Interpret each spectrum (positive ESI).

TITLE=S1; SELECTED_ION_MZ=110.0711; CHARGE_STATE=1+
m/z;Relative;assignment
53.9055;5;
56.0495;14;C3H6N+ (loss of C2H2N2)
63.0481;12;
81.0448;5;C4H5N2+ (loss of CH3N)
82.0527;4;
83.0602;64;C4H7N2+ (loss of HCN)
93.0447;39;C5H5N2+ (loss of NH3)
110.0711;100;precursor
Interpretation: Composition C5H8N3+; not identified further. May be an in-source fragment. Elutes at 10.3 min. Collision energy 50.

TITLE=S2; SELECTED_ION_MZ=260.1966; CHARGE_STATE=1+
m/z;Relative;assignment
70.0652;6;
81.9698;6;
84.0445;19;
84.0806;100;C5H10N+
85.0477;10;
85.0842;13;
86.0966;10;C5H12N+
129.1022;20;C6H13N2O+
130.0865;15;C6H12NO2+
130.1058;6;
131.1064;7;
132.0899;5;
147.1124;11;C6H15N2O2+
Interpretation: Level 3: related to the [M+H]+ ion of a known compound, CCCCCCC(=O)NC(CCCCN)C(=O)O, with +N -CH (+0.9952 Da). That gives C12H25N3O3 ([M+H]+). The scaffold is a hypothesis. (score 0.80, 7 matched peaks). Elutes at 10.3 min. Collision energy 50.

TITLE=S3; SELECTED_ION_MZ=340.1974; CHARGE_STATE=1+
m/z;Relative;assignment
83.0601;7;C4H7N2+
86.0963;55;C5H12N+
95.0600;7;C5H7N2+
110.0711;100;C5H8N3+
156.0765;72;C6H10N3O2+
157.1333;14;C8H17N2O+
Interpretation: Likely formula C15H25N5O4 ([M+H]+, ion C15H26N5O4+). Likely class: Polypeptides. Elutes at 10.3 min. Collision energy 50.
Possible structures for C15H25N5O4 [M+H]+ (probability): CCC(C)C(NC(=O)C(C)N)C(=O)NC(Cc1cnc[nH]1)C(=O)O: 0.46; CC(C)CC(NC(=O)C(C)N)C(=O)NC(Cc1cnc[nH]1)C(=O)O: 0.05; something else: 0.49

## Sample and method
Sample origin: Escherichia coli
Acquired on: Thermo Orbitrap Exploris 240
Sample metadata: time: 0 h; dose: 4x MIC; strain: clinical isolate; material: culture supernatant
Title: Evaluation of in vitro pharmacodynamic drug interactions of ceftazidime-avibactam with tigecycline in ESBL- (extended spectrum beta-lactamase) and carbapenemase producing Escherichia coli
